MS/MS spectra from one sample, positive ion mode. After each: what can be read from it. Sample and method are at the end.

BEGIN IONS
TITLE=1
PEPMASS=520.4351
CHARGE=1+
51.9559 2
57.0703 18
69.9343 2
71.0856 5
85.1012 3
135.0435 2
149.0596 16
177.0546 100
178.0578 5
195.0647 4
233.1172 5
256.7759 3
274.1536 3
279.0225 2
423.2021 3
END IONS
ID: Likely formula C32H54O4 ([M+NH4]+, ion C32H58NO4+). Confidence 0.98. Observed at 603 s.
Peak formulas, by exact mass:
  233.1172: C14H17O3+
  195.0647: C10H11O4+
  177.0546: C10H9O3+
  149.0596: C9H9O2+
  71.0856: C5H11+
  57.0703: C4H9+

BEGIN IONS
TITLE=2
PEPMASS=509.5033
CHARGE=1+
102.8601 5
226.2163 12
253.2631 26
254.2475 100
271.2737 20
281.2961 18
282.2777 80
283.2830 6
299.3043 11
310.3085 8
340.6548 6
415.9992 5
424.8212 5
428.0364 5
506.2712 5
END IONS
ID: Likely formula C32H64N2O2 ([M+H]+, ion C32H65N2O2+). Likely class: Fatty Acyls. Confidence 0.93. Observed at 619 s.
Peak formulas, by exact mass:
  299.3043: C18H39N2O+
  271.2737: C16H35N2O+
  254.2475: C16H32NO+
  253.2631: C16H33N2+
  226.2163: C14H28NO+
Ranked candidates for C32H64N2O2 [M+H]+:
  N-[2-(tetradecanoylamino)ethyl]hexadecanamide, CCCCCCCCCCCCCCCC(=O)NCCNC(=O)CCCCCCCCCCCCC (0.50)
  something else (0.50)

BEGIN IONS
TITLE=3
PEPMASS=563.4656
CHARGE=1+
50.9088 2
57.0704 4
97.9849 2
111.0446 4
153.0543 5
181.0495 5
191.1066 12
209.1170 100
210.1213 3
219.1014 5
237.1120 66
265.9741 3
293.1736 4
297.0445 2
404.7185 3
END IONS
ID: Ion formula C35H63O5+; adduct and structure open. Confidence 0.98. Observed at 620 s.
Peak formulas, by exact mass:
  293.1736: C17H25O4+
  237.1120: C13H17O4+
  219.1014: C13H15O3+
  209.1170: C12H17O3+
  191.1066: C12H15O2+
  181.0495: C9H9O4+
  153.0543: C8H9O3+

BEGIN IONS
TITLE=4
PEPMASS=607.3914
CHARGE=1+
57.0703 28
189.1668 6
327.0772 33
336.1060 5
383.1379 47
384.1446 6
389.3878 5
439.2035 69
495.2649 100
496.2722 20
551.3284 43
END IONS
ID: Likely formula C38H55O4P ([M+H]+, ion C38H56O4P+). Likely class: Organic phosphoric acids and derivatives. Confidence 0.96. Observed at 634 s.
Peak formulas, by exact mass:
  551.3284: C34H48O4P+ loss of C4H8
  496.2722: C30H41O4P+•
  495.2649: C30H40O4P+
  439.2035: C26H32O4P+
  327.0772: C18H16O4P+
  57.0703: C4H9+
Ranked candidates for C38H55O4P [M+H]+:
  CC(C)(C)c1ccc(OP(=O)(Oc2ccc(C(C)(C)C)cc2C(C)(C)C)Oc2ccc(C(C)(C)C)cc2C(C)(C)C)cc1 (in silico) (0.15)
  (2-tert-butylphenyl) bis(2,4-ditert-butylphenyl) phosphate, CC(C)(C)c1ccc(OP(=O)(Oc2ccccc2C(C)(C)C)Oc2ccc(C(C)(C)C)cc2C(C)(C)C)c(C(C)(C)C)c1 (0.14)
  something else (0.71)

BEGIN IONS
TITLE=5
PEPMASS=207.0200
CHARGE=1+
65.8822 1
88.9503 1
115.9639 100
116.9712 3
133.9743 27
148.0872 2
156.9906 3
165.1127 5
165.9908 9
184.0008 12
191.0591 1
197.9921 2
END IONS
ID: No annotation. Observed at 699 s.

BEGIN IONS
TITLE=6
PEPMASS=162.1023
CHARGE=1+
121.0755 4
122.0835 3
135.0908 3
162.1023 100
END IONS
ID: Ion formula C9H12N3+; adduct and structure open. Confidence 0.99. Observed at 701 s.
Peak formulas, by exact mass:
  162.1023: precursor
  135.0908: C8H11N2+ loss of HCN
  122.0835: C7H10N2+•
  121.0755: C7H9N2+ loss of C2H3N

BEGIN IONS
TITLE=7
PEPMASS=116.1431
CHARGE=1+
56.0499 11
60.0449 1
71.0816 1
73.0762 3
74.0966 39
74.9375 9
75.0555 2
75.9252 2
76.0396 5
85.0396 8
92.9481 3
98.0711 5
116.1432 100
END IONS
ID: Likely formula C7H17N ([M+H]+, ion C7H18N+). Likely class: Organonitrogen compounds. Confidence 0.95. Observed at 702 s.
Peak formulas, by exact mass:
  116.1432: precursor
  74.0966: C4H12N+ loss of C3H6
Ranked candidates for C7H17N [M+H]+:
  N-methyl-N-propan-2-ylpropan-2-amine, CC(C)N(C)C(C)C (0.10)
  something else (0.90)

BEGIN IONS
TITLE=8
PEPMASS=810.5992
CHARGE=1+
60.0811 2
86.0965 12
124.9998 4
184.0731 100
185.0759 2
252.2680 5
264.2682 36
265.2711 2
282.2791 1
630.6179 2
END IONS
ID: [M+H]+ of PC 38:4, C46H84NO8P (rule-based lipid annotation). Observed at 703 s.
Peak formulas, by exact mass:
  264.2682: C18H34N+
  252.2680: C17H34N+
  184.0731: C5H15NO4P+
  124.9998: C2H6O4P+
  86.0965: C5H12N+

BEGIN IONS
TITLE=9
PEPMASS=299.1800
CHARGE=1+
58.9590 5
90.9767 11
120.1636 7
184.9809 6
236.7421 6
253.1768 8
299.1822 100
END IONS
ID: No confident match or formula. Observed at 703 s.

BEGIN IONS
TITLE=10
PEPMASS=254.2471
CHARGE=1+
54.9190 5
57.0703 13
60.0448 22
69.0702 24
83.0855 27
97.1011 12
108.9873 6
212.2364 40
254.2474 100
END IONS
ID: Ion formula C16H32NO+; adduct and structure open. Confidence 1.00. Observed at 703 s.
Peak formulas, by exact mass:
  254.2474: precursor
  212.2364: C14H30N+ loss of C2H2O
  97.1011: C7H13+
  83.0855: C6H11+
  69.0702: C5H9+
  60.0448: C2H6NO+
  57.0703: C4H9+

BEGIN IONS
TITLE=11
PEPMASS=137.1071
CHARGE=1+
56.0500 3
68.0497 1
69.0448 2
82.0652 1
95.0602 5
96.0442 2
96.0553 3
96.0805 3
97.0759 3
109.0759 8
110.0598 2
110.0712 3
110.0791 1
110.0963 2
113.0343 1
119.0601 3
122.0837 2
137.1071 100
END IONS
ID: Ion formula C8H13N2+; adduct and structure open. Confidence 1.00. Observed at 703 s.
Peak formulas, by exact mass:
  137.1071: precursor
  122.0837: C7H10N2+•
  110.0963: C7H12N+ loss of HCN
  109.0759: C6H9N2+ loss of C2H4
  97.0759: C5H9N2+ loss of C3H4
  96.0805: C6H10N+ loss of C2H3N
  95.0602: C5H7N2+ loss of C3H6
  82.0652: C5H8N+ loss of C3H5N
  69.0448: C3H5N2+ loss of C5H8
  68.0497: C4H6N+ loss of C4H7N
  56.0500: C3H6N+ loss of C5H7N

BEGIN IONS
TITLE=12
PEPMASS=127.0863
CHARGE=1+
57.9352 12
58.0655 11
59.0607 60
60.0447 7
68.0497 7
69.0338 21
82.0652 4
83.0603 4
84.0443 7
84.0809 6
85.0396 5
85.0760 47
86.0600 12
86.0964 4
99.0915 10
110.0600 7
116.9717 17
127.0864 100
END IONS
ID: Ion formula C6H11N2O+; adduct and structure open. Confidence 1.00. Observed at 704 s.
Peak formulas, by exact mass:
  127.0864: precursor
  110.0600: C6H8NO+ loss of NH3
  99.0915: C5H11N2+ loss of CO
  86.0600: C4H8NO+ loss of C2H3N
  85.0760: C4H9N2+ loss of C2H2O
  85.0396: C3H5N2O+ loss of C3H6
  84.0809: C5H10N+ loss of HNCO
  84.0443: C4H6NO+ loss of C2H5N
  83.0603: C4H7N2+ loss of C2H4O
  82.0652: C5H8N+ loss of CH3NO
  69.0338: C4H5O+ loss of C2H6N2
  68.0497: C4H6N+ loss of C2H5NO
  60.0447: C2H6NO+ loss of C4H5N
  59.0607: C2H7N2+ loss of C4H4O
  58.0655: C3H8N+ loss of C3H3NO

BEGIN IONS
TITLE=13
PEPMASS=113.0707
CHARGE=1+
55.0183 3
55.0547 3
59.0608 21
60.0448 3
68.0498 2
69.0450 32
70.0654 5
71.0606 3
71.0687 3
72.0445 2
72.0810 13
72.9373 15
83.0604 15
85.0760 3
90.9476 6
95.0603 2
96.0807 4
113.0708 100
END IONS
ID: Likely formula C5H8N2O ([M+H]+, ion C5H9N2O+). Confidence 0.90. Observed at 706 s.
Peak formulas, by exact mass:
  113.0708: precursor
  95.0603: C5H7N2+ loss of H2O
  85.0760: C4H9N2+ loss of CO
  83.0604: C4H7N2+ loss of CH2O
  72.0445: C3H6NO+ loss of C2H3N
  71.0606: C3H7N2+ loss of C2H2O
  70.0654: C4H8N+ loss of HNCO
  69.0450: C3H5N2+ loss of C2H4O
  68.0498: C4H6N+ loss of CH3NO
  60.0448: C2H6NO+ loss of C3H3N
  59.0608: C2H7N2+ loss of C3H2O
  55.0547: C4H7+ loss of CH2N2O
  55.0183: C3H3O+ loss of C2H6N2
Ranked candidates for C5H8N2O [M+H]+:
  OCCn1ccnc1 (0.18)
  something else (0.82)

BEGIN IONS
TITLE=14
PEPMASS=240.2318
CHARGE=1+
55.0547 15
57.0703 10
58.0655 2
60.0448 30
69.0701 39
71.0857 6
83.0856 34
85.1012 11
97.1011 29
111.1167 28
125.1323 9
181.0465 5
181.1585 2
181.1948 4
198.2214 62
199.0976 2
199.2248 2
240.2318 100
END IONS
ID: Ion formula C15H30NO+; adduct and structure open. Confidence 1.00. Observed at 707 s.
Peak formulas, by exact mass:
  240.2318: precursor
  198.2214: C13H28N+ loss of C2H2O
  181.1948: C13H25+ loss of C2H5NO
  125.1323: C9H17+
  111.1167: C8H15+
  97.1011: C7H13+
  85.1012: C6H13+
  83.0856: C6H11+
  71.0857: C5H11+
  69.0701: C5H9+
  60.0448: C2H6NO+
  57.0703: C4H9+
  55.0547: C4H7+

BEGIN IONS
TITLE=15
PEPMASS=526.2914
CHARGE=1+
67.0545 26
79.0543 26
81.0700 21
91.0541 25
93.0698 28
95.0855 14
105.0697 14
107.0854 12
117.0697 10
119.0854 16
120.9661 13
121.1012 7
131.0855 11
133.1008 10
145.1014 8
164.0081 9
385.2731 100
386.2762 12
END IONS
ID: Lipid: LPE 22:6 (C27H44NO7P, [M+H]+). Observed at 707 s.
Peak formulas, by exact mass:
  385.2731: C25H37O3+
  145.1014: C11H13+
  133.1008: C10H13+
  131.0855: C10H11+
  121.1012: C9H13+
  119.0854: C9H11+
  117.0697: C9H9+
  107.0854: C8H11+
  105.0697: C8H9+
  95.0855: C7H11+
  93.0698: C7H9+
  91.0541: C7H7+
  81.0700: C6H9+
  79.0543: C6H7+
  67.0545: C5H7+

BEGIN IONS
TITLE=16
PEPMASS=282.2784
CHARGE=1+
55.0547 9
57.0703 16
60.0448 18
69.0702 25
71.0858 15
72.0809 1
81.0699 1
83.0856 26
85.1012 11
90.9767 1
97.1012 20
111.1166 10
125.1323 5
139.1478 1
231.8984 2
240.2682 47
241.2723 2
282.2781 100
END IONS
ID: Ion formula C18H36NO+; adduct and structure open. Confidence 1.00. Observed at 708 s.
Peak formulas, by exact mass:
  282.2781: precursor
  240.2682: C16H34N+ loss of C2H2O
  125.1323: C9H17+
  111.1166: C8H15+
  97.1012: C7H13+
  85.1012: C6H13+
  83.0856: C6H11+
  71.0858: C5H11+
  69.0702: C5H9+
  60.0448: C2H6NO+
  57.0703: C4H9+
  55.0547: C4H7+
Ranked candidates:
  N-[(E)-hexadec-2-enyl]acetamide, CCCCCCCCCCCCCC=CCNC(C)=O as [M+H]+ (0.44)
  N-[(2S,3R)-3-hydroxyhexadecan-2-yl]acetamide, CCCCCCCCCCCCCC(O)C(C)NC(C)=O as [M+H-H2O]+ (0.08)
  something else (0.48)

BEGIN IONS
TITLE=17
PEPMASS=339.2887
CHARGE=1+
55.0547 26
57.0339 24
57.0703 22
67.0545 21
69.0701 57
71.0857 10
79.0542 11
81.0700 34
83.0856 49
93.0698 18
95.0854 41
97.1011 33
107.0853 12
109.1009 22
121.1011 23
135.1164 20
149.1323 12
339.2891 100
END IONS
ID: Ion formula C21H39O3+; adduct and structure open. Likely class: Glycerolipids. Confidence 1.00. Observed at 709 s.
Peak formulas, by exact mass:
  339.2891: precursor
  149.1323: C11H17+
  135.1164: C10H15+
  121.1011: C9H13+
  109.1009: C8H13+
  107.0853: C8H11+
  97.1011: C7H13+
  95.0854: C7H11+
  93.0698: C7H9+
  83.0856: C6H11+
  81.0700: C6H9+
  79.0542: C6H7+
  71.0857: C5H11+
  69.0701: C5H9+
  67.0545: C5H7+
  57.0703: C4H9+
  57.0339: C3H5O+
  55.0547: C4H7+

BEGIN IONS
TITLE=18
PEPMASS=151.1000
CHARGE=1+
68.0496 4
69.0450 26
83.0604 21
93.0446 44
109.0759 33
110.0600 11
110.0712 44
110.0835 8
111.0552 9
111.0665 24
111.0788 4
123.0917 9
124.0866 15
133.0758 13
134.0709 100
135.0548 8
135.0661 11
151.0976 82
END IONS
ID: Ion formula C7H11N4+; adduct and structure open. Confidence 0.92. Observed at 709 s.
Peak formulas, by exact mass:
  151.0976: precursor
  135.0661: C6H7N4+ loss of CH4
  134.0709: C7H8N3+ loss of NH3
  124.0866: C6H10N3+ loss of HCN
  111.0665: C4H7N4+ loss of C3H4
  110.0712: C5H8N3+ loss of C2H3N
  109.0759: C6H9N2+ loss of CH2N2
  93.0446: C5H5N2+ loss of C2H6N2
  83.0604: C4H7N2+ loss of C3H4N2
  69.0450: C3H5N2+ loss of C4H6N2

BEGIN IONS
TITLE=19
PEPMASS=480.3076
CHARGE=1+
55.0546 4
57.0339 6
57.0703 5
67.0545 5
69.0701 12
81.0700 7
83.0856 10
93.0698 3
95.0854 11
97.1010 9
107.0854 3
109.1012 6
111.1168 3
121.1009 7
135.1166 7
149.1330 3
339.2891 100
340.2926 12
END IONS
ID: Level 3: LPE 18:1 | C23H46NO7P | [M+H]+. Observed at 710 s.
Peak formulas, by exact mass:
  339.2891: C21H39O3+
  135.1166: C10H15+
  121.1009: C9H13+
  109.1012: C8H13+
  97.1010: C7H13+
  95.0854: C7H11+
  83.0856: C6H11+
  81.0700: C6H9+
  69.0701: C5H9+
  67.0545: C5H7+
  57.0703: C4H9+
  57.0339: C3H5O+
  55.0546: C4H7+

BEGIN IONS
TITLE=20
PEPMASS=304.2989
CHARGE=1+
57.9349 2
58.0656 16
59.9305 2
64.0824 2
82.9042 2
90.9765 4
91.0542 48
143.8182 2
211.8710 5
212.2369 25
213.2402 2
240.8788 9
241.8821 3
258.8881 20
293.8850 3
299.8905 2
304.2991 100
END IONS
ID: Benzododecinium, CCCCCCCCCCCC[N+](C)(C)Cc1ccccc1 or a close isomer (C21H38N, [M]+). Likely class: Benzene and substituted derivatives. Confidence 0.97. Observed at 711 s.
Peak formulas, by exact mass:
  304.2991: precursor
  212.2369: C14H30N+ loss of C7H8
  91.0542: C7H7+
  58.0656: C3H8N+
Ranked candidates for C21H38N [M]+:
  Benzododecinium, CCCCCCCCCCCC[N+](C)(C)Cc1ccccc1 (0.97)
  something else (0.03)

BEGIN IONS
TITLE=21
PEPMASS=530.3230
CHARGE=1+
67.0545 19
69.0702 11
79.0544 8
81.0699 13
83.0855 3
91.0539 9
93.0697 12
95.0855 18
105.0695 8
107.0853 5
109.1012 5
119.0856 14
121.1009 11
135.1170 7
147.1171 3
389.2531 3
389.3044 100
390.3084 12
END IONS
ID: LPE 22:4, C27H48NO7P, [M+H]+; lysophosphatidylethanolamine by its class-specific fragments. Observed at 711 s.
Peak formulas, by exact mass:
  389.3044: C25H41O3+
  135.1170: C10H15+
  121.1009: C9H13+
  119.0856: C9H11+
  109.1012: C8H13+
  107.0853: C8H11+
  105.0695: C8H9+
  95.0855: C7H11+
  93.0697: C7H9+
  91.0539: C7H7+
  81.0699: C6H9+
  79.0544: C6H7+
  69.0702: C5H9+
  67.0545: C5H7+

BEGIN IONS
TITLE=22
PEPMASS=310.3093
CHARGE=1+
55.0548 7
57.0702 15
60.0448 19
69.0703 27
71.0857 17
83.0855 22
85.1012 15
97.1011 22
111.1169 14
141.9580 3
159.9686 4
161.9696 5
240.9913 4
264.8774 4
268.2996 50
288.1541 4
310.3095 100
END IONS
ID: Ion formula C20H40NO+; adduct and structure open. Confidence 1.00. Observed at 711 s.
Peak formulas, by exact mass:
  310.3095: precursor
  268.2996: C18H38N+ loss of C2H2O
  111.1169: C8H15+
  97.1011: C7H13+
  85.1012: C6H13+
  83.0855: C6H11+
  71.0857: C5H11+
  69.0703: C5H9+
  60.0448: C2H6NO+
  57.0702: C4H9+
  55.0548: C4H7+
Ranked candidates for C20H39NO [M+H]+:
  N-[(Z)-octadec-9-enyl]acetamide, CCCCCCCCC=CCCCCCCCCNC(C)=O (0.30)
  something else (0.70)

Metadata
Species: Mus musculus
Acquired on: Q Exactive
Preparation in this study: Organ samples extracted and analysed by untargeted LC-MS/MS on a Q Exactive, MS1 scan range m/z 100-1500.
Sample: material: lung; sex: female
Dataset: ABX 3D Mouse Plates 22-28
